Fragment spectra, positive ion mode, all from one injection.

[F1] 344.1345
116.0690;0.065 | 123.0434;0.102 <C7H7O2+> | 133.0524;0.056 | 136.0751;0.093 <C8H10NO+> | 137.0803;0.078 <C5H13O4+> | 147.0425;0.094 | 147.1135;0.097 | 148.0753;0.076 <C9H10NO+ loss of C6H12O7> | 160.0755;0.068 <C10H10NO+ loss of C5H12O7> | 173.0908;0.085 | 181.0949;0.070 | 182.0808;0.102 <C9H12NO3+ loss of C6H10O5> | 187.1077;0.075 | 196.0544;0.059 | 199.1118;0.137 <C14H15O+ loss of CH7NO7> | 202.0909;0.054 | 204.0859;0.062 <C8H14NO5+ loss of C7H8O3> | 215.1415;0.093 | 223.1595;0.054 | 227.1022;0.233 | 230.1476;0.056 | 245.1228;0.074 | 246.1017;0.063 | 280.1185;0.264 <C14H18NO5+ loss of CH2O2 + H2O> | 298.1257;0.067 | 308.1142;0.322 <C15H18NO6+ loss of 2 H2O> | 309.1200;0.065 | 312.1114;0.054 | 313.6788;0.057 | 326.0749;0.058 | 326.1220;1.000 <C15H20NO7+ loss of H2O> | 326.1741;0.054 | 327.1300;0.180 <C15H21NO7+•> | 329.1898;0.061 | 342.1628;0.123 | 344.1337;0.329 <precursor>
What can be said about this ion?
The ion is C15H22NO8+. Retention 41 s.

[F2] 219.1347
85.0286;0.027 <C4H5O2+ loss of C5H14N2O2> | 86.0951;0.168 | 110.0681;0.023 | 116.0704;0.025 <C5H10NO2+ loss of C4H9NO2> | 126.0544;0.023 <C6H8NO2+ loss of C3H11NO2> | 129.1080;0.039 | 130.0859;0.030 <C6H12NO2+ loss of C3H7NO2> | 132.1024;0.532 <C6H14NO2+ loss of C3H5NO2> | 137.0825;0.023 | 159.0685;0.026 | 173.1275;0.411 <C8H17N2O2+ loss of CH2O2> | 174.1332;0.029 | 175.0217;0.027 | 175.1248;0.035 | 177.0123;0.037 | 200.1039;0.027 | 200.1285;0.053 | 201.1255;0.110 | 209.0342;0.023 | 209.1096;0.023 | 219.1350;1.000 <precursor>
What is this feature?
Ion C9H19N2O4+, likely [M+H]+ of C9H18N2O4; structure open. Retention 53 s.
Candidates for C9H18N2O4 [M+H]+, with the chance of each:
- Serylleucine, CC(C)CC(NC(=O)C(N)CO)C(=O)O 0.33
- Ser-Ile, CCC(C)C(NC(=O)C(N)CO)C(=O)O 0.09
- other 0.58

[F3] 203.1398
86.0940;0.245 | 87.0982;0.032 | 97.0287;0.036 <C5H5O2+ loss of C4H14N2O> | 120.0805;0.121 <C8H10N+ loss of CH9NO3> | 126.0513;0.059 | 129.1027;0.055 <C6H13N2O+ loss of C3H6O2> | 130.0647;0.026 | 130.0865;0.049 <C6H12NO2+ loss of C3H7NO> | 132.1022;0.625 <C6H14NO2+ loss of C3H5NO> | 136.0763;0.071 <C8H10NO+ loss of CH9NO2> | 138.0495;0.037 | 141.1028;0.026 <C7H13N2O+ loss of C2H6O2> | 143.1177;0.076 <C7H15N2O+ loss of C2H4O2> | 144.0667;0.089 | 144.1037;0.025 | 147.1154;0.053 | 157.1323;0.192 | 158.1383;0.036 | 171.1096;0.027 | 175.1186;0.083 | 186.0752;0.085 | 189.7744;0.025 | 203.1402;1.000 <precursor>
Identity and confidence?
Ion C9H19N2O3+, likely [M+H]+ of C9H18N2O3; structure open. Class: Carboxylic acids and derivatives. Retention 93 s.
Candidates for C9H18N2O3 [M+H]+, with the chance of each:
- Ala-Leu, CC(C)CC(NC(=O)C(C)N)C(=O)O 0.35
- Ala-Ile, CCC(C)C(NC(=O)C(C)N)C(=O)O 0.23
- 2-(3-aminopropanoylamino)-3-methylpentanoic acid, CCC(C)C(NC(=O)CCN)C(=O)O 0.05
- other 0.37

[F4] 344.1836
84.0793;0.107 | 86.0950;0.760 | 102.0542;0.114 <C4H8NO2+> | 110.0690;0.148 | 116.0700;0.864 <C5H10NO2+> | 129.1018;0.288 <C6H13N2O+> | 132.1016;0.117 <C6H14NO2+> | 136.0753;0.149 <C8H10NO+> | 143.1196;0.118 | 169.1347;0.110 | 173.0931;0.200 | 185.1685;0.152 | 187.1079;0.594 <C8H15N2O3+ loss of C7H11NO3> | 196.0621;0.117 <C12H8N2O+•> | 201.1259;0.465 | 202.1276;0.119 | 209.0905;0.112 | 213.1593;0.326 <C11H21N2O2+ loss of C4H5NO4> | 215.1408;0.207 <C13H17N3+•> | 216.0977;0.279 <C8H14N3O4+ loss of C7H12O2> | 217.1171;0.133 <C9H17N2O4+ loss of C6H9NO2> | 227.1062;0.288 <C13H13N3O+•> | 228.1350;0.428 <C10H18N3O3+ loss of C5H8O3> | 229.1202;0.847 <C13H15N3O+•> | 230.1156;0.333 | 231.1086;0.133 | 244.1344;0.135 | 244.1666;0.124 | 326.1720;0.199 <C15H24N3O5+ loss of H2O> | 327.1760;0.168 | 329.1823;0.473 | 336.1845;0.108 | 336.6821;0.120 | 342.1642;0.125 | 342.2066;0.112 | 344.1837;1.000 <precursor>
What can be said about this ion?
Ion C15H26N3O6+, likely [M+H]+ of C15H25N3O6; structure open. Retention 105 s.
Candidates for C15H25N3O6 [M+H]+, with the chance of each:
- Glu-Val-Pro, CC(C)C(NC(=O)C(N)CCC(=O)O)C(=O)N1CCCC1C(=O)O 0.18
- other 0.82

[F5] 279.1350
84.0790;0.053 | 86.0945;0.145 | 110.0678;0.052 | 116.0695;0.608 <C5H10NO2+ loss of C9H9NO2> | 117.0702;0.044 | 119.0492;0.082 <C8H7O+ loss of C6H12N2O3> | 120.0803;0.162 <C8H10N+ loss of C6H9NO4> | 129.1023;0.082 | 130.0850;0.059 | 136.0756;1.000 <C8H10NO+ loss of C6H9NO3> | 137.0778;0.132 | 147.1139;0.068 | 175.0861;0.051 | 177.1020;0.156 | 187.1076;0.072 | 205.0965;0.125 | 244.1664;0.074 | 246.0799;0.040 | 262.1108;0.077 | 279.1348;0.919 <precursor>
Which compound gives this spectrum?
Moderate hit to tyrosyl-proline, NC(Cc1ccc(O)cc1)C(=O)N1CCCC1C(=O)O; C14H18N2O4 as [M+H]+. The formula is firmer than the structure. Compound class: Carboxylic acids and derivatives. Retention 108 s.

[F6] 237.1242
84.0791;0.090 | 86.0945;0.308 | 115.0828;0.045 | 120.0798;0.511 <C8H10N+ loss of C4H7NO3> | 121.0857;0.044 | 129.1011;0.076 | 130.0871;0.052 <C6H12NO2+ loss of C6H5NO> | 136.0745;0.040 <C8H10NO+ loss of C4H7NO2> | 147.1113;0.063 | 159.1106;0.050 | 166.0868;1.000 <C9H12NO2+ loss of C3H5NO> | 167.0899;0.089 | 173.1288;0.047 | 175.1184;0.049 | 191.1182;0.138 <C11H15N2O+ loss of CH2O2> | 201.1242;0.063 | 237.1242;0.938 <precursor>
Best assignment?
Ion C12H17N2O3+, likely [M+H]+ of C12H16N2O3; structure open. Class: Carboxylic acids and derivatives. Retention 110 s.
Candidates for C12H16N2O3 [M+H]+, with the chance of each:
- Ala-phe, CC(N)C(=O)NC(Cc1ccccc1)C(=O)O 0.26
- beta-Ala-Phe, NCCC(=O)NC(Cc1ccccc1)C(=O)O 0.05
- 2-[[2-(methylamino)acetyl]amino]-3-phenylpropanoic acid, CNCC(=O)NC(Cc1ccccc1)C(=O)O (in silico) 0.03
- other 0.66

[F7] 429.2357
86.0948;0.100 | 120.0796;0.084 | 129.1026;0.076 <C6H13N2O+> | 136.0739;0.066 | 183.1486;0.053 <C10H19N2O+> | 187.1078;0.141 <C8H15N2O3+> | 215.1034;0.047 <C9H15N2O4+> | 215.1398;1.000 <C10H19N2O3+> | 216.1440;0.127 | 217.1180;0.203 <C9H17N2O4+> | 229.1561;0.078 | 245.1139;0.047 <C10H17N2O5+ loss of C9H16N2O2> | 330.1674;0.073 | 385.6975;0.050 | 427.2166;0.087 | 427.2499;0.070 | 429.2361;0.305 <precursor>
What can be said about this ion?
Ion C19H33N4O7+, likely [M+H]+ of C19H32N4O7; structure open. Retention 126 s.
Candidates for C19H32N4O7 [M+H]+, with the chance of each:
- CC(C)C(N)C(=O)NC(CC(=O)O)C(=O)N1CCCC1C(=O)NC(C(=O)O)C(C)C (in silico) 0.06
- CC(C)C(NC(=O)C1CCCN1C(=O)C(NC(=O)C(N)CC(=O)O)C(C)C)C(=O)O (in silico) 0.06
- other 0.88

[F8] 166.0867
120.0186;0.041 | 120.0802;1.000 <C8H10N+ loss of CH2O2> | 121.0836;0.060 | 124.0868;0.058 | 131.0491;0.050 <C9H7O+ loss of H2O + NH3> | 143.9947;0.044 | 149.0599;0.051 <C9H9O2+ loss of NH3> | 166.0866;0.851 <precursor>
What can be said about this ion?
Ion C9H12NO2+, likely [M+H]+ of C9H11NO2; structure open. Retention 170 s.
Candidates, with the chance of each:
- Phenylalanine, NC(Cc1ccccc1)C(=O)O as [M+H]+ 0.29
- Cinnamic acid, O=C(O)C=Cc1ccccc1 as [M+NH4]+ 0.09
- other 0.62

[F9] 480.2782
84.0399;0.047 | 86.0941;0.176 | 110.0704;0.046 | 116.0735;0.055 | 120.0792;0.081 | 126.0214;0.411 <C2H8NO3S+> | 126.1253;0.052 | 129.1005;0.065 | 132.0780;0.052 | 133.0978;0.051 | 145.1015;0.064 <C11H13+> | 147.1147;0.071 | 159.0844;0.053 <C8H15OS+> | 159.1166;0.077 <C12H15+> | 160.0812;0.057 | 161.1369;0.056 | 171.1204;0.050 <C10H19S+> | 177.1270;0.058 <C12H17O+> | 185.1309;0.054 | 199.1476;0.061 <C15H19+> | 201.1273;0.083 <C14H17O+> | 227.1792;0.067 <C17H23+> | 235.1055;0.057 | 268.1747;0.046 | 319.2453;0.056 <C21H35S+ loss of C5H7NO5> | 337.1538;0.045 | 337.2523;0.168 <C24H33O+ loss of C2H9NO4S> | 356.2644;0.056 | 450.2655;0.060 <C25H40NO4S+ loss of CH2O> | 462.2653;0.302 <C26H40NO4S+ loss of H2O> | 463.2758;0.057 <C26H41NO4S+•> | 477.2658;0.106 | 477.3048;0.086 | 478.2864;0.063 | 478.3203;0.056 | 480.2761;1.000 <precursor>
Which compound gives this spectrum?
The ion is C26H42NO5S+. Class: Steroids and steroid derivatives. Retention 244 s.

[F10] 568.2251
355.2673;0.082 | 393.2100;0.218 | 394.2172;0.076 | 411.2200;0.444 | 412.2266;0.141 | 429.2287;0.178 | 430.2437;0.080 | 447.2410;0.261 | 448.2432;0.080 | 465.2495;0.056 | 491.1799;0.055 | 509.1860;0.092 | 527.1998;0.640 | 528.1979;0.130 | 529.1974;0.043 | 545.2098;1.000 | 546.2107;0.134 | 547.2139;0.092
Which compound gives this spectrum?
No confident match or formula. Retention 283 s.

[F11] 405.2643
151.1126;0.034 | 157.1027;0.044 | 169.1020;0.042 <C13H13+> | 171.1168;0.023 <C13H15+> | 183.1179;0.028 | 185.1345;0.040 | 199.1469;0.023 <C15H19+> | 209.1328;0.042 <C16H17+ loss of C8H20O5> | 213.1274;0.030 <C15H17O+ loss of C9H20O4> | 227.1486;0.043 | 241.1585;0.048 <C17H21O+ loss of C7H16O4> | 245.1570;0.025 | 253.1598;0.036 | 261.1848;0.023 <C17H25O2+ loss of C7H12O3> | 268.1827;0.035 | 269.1851;0.027 | 275.1802;0.021 <C21H23+ loss of C3H14O5> | 311.2015;0.054 <C21H27O2+ loss of C3H10O3> | 323.2390;0.027 | 327.2306;0.028 <C22H31O2+ loss of C2H6O3> | 333.2210;0.077 <C24H29O+ loss of H8O4> | 343.2251;0.027 <C22H31O3+ loss of C2H6O2> | 351.2336;0.111 <C24H31O2+ loss of 3 H2O> | 352.2300;0.027 | 353.2491;0.135 | 369.2433;0.355 <C24H33O3+ loss of 2 H2O> | 370.2451;0.062 | 371.2599;0.222 | 372.2635;0.034 | 387.2536;0.275 <C24H35O4+ loss of H2O> | 388.2522;0.065 | 389.2678;0.100 | 390.2729;0.034 | 403.2144;0.022 | 403.2549;0.033 | 405.2641;1.000 <precursor>
Best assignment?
The ion is C24H37O5+. Retention 303 s.

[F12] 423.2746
121.1035;0.120 | 133.0991;0.099 | 135.1178;0.071 | 145.1022;0.102 | 147.0815;0.067 | 149.0946;0.059 | 171.1178;0.091 | 175.1209;0.061 | 177.1304;0.058 | 185.1357;0.166 | 195.1177;0.105 <C15H15+> | 196.1337;0.065 | 209.1342;0.075 | 220.1078;0.064 | 229.1637;0.055 | 231.1427;0.069 | 261.1530;0.058 | 277.2155;0.061 <C18H29O2+ loss of C6H10O4> | 333.2232;0.116 | 351.2330;0.255 <C24H31O2+ loss of H8O4> | 353.2463;0.142 | 354.2544;0.180 | 355.2652;0.091 | 369.2395;0.209 | 371.2598;0.269 | 386.2276;0.065 | 387.2515;1.000 <C24H35O4+ loss of 2 H2O> | 388.2582;0.258 <C24H36O4+•> | 389.2663;0.105 | 390.2640;0.054 | 403.2881;0.090 | 404.2329;0.067 | 405.2691;0.156 | 407.2964;0.055 | 421.2283;0.071 | 421.2625;0.099
Which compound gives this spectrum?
The ion is C24H39O6+. Retention 303 s.
Candidates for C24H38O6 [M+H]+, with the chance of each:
- CC(CCC(=O)O)C1CCC2C3C(O)CC4CC(O)CCC4(C)C3C(=O)C(O)C12C 0.11
- CC(CCC(=O)O)C1CCC2C3C(O)C(=O)C4CC(O)CCC4(C)C3CC(O)C12C 0.05
- other 0.84

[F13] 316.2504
85.0280;0.401 <C4H5O2+> | 86.0306;0.034 | 120.0846;0.017 | 121.1000;0.018 <C9H13+ loss of C8H21NO4> | 133.1030;0.021 | 142.1639;0.021 | 144.1010;0.052 <C7H14NO2+ loss of C10H20O2> | 153.0930;0.017 | 156.1516;0.018 | 174.9966;0.016 | 179.0668;0.027 | 181.0903;0.023 | 198.1539;0.018 | 219.1329;0.017 | 227.1952;0.019 | 229.1207;0.018 | 253.1835;0.018 | 256.1576;0.016 | 257.1485;0.019 | 257.1778;0.053 | 258.1496;0.019 | 263.2394;0.020 | 275.1400;0.021 | 283.1474;0.038 | 298.1278;0.016 | 299.1591;0.016 | 300.2993;0.030 | 314.2700;0.017 | 316.2487;1.000 <precursor>
Which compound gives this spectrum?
The ion is C17H34NO4+. Retention 318 s.

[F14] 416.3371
81.0679;0.061 | 85.0281;0.152 <C4H5O2+> | 85.1030;0.045 | 86.0323;0.042 | 97.0571;0.046 | 107.0851;0.046 <C8H11+> | 111.1160;0.076 <C8H15+> | 113.0553;0.055 | 123.1012;0.047 | 126.1006;0.045 | 133.0999;0.057 | 135.1192;0.083 | 144.1025;0.058 <C7H14NO2+> | 145.0980;0.054 | 155.1060;0.061 <C9H15O2+> | 161.1357;0.041 | 162.1053;0.041 | 211.0688;0.037 | 245.1432;0.041 | 271.2058;0.067 | 271.2291;0.058 | 273.2279;0.057 | 286.2150;0.041 | 339.2500;0.090 | 351.2291;0.048 | 353.1928;0.041 | 357.1689;0.040 | 367.2487;0.039 | 397.3199;0.064 | 398.2687;0.039 | 400.2585;0.061 | 400.2962;0.049 | 401.7805;0.052 | 407.2397;0.047 | 414.3151;0.245 | 416.3385;1.000 <precursor>
Which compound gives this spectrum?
Level 3: CAR 16:0;O | C23H45NO5 | [M+H]+. Retention 370 s.

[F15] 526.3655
142.0264;1.000 <C2H9NO4P+> | 161.1333;0.071 <C12H17+> | 367.3385;0.103 | 385.3466;0.158 <C27H45O+ loss of C2H8NO4P> | 526.3594;0.044 <precursor>
What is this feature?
Formula C29H52NO5P ([M+H]+), rings plus double bonds: 5. No structure assigned. Retention 393 s.

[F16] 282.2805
81.0665;0.020 | 82.0633;0.030 | 92.0556;0.008 | 95.0835;0.043 | 96.0873;0.009 | 99.1124;0.008 | 107.0850;0.017 <C8H11+ loss of C10H25NO> | 135.1233;0.015 | 150.0377;0.009 | 154.9433;0.008 | 161.0260;0.010 | 189.1249;0.008 | 190.9672;0.013 | 203.1806;0.017 | 205.1017;0.009 | 207.1197;0.010 | 210.9624;0.013 | 211.2103;0.012 | 214.9871;0.009 | 227.0974;0.008 | 238.2540;0.011 <C16H32N+ loss of C2H4O> | 248.8165;0.009 | 249.1244;0.009 | 252.2201;0.012 | 252.2689;0.123 <C17H34N+ loss of CH2O> | 261.1420;0.009 | 263.1751;0.013 | 264.2200;0.011 | 264.2679;0.056 <C18H34N+ loss of H2O> | 265.1762;0.009 | 265.2325;0.010 | 265.2691;0.011 | 273.2599;0.012 | 273.9814;0.010 | 275.1183;0.012 | 282.2804;1.000 <precursor>
What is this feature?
The ion is C18H36NO+. Retention 419 s.

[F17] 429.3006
97.0647;0.036 <C6H9O+> | 123.1170;0.032 <C9H15+> | 143.0881;0.037 | 145.1021;0.051 | 155.0858;0.106 <C12H11+> | 161.0959;0.033 <C11H13O+> | 169.1003;0.033 <C13H13+> | 171.1150;0.030 | 173.0962;0.160 <C12H13O+> | 183.1177;0.069 <C14H15+> | 185.1344;0.045 | 195.1127;0.042 | 197.1352;0.029 | 209.1299;0.049 | 210.1400;0.061 | 211.1502;0.040 | 213.1291;0.037 | 267.1724;0.040 <C19H23O+ loss of C8H18O3> | 268.1812;0.045 | 275.2029;0.028 | 353.2494;0.167 | 354.2512;0.059 | 365.2872;0.057 | 375.2717;0.030 | 393.2806;0.112 <C27H37O2+ loss of 2 H2O> | 394.2839;0.032 | 411.2902;0.683 <C27H39O3+ loss of H2O> | 412.2957;0.150 | 413.2943;0.029 | 429.3007;1.000 <precursor>
What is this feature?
The ion is C27H41O4+. Retention 442 s.

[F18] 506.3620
86.0949;0.015 | 104.1060;0.347 <C5H14NO+> | 105.1090;0.022 | 124.9992;0.103 <C2H6O4P+> | 166.0638;0.026 | 184.0746;0.243 <C12H10NO+> | 363.2929;0.101 | 364.2908;0.027 | 504.3430;0.027 | 506.3614;1.000 <precursor>
What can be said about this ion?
Lipid LPC O-18:2 (C26H52NO6P, [M+H]+); chains and positions are not fixed. Retention 451 s.

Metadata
Species: Mus musculus
Instrument: maXis
Study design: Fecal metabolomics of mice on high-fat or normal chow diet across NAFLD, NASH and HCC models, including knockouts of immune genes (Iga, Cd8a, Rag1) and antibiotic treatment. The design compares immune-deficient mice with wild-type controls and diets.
Run details: antibiotics: none; strain: C57Bl/6; genotype: Iga knockout; treatment: high-fat diet; method: reverse phase C18, ESI positive, maXis Impact HD; time: 6 months; health: obese no IgA; extract: ethanol-water (9:1); material: feces
Dataset: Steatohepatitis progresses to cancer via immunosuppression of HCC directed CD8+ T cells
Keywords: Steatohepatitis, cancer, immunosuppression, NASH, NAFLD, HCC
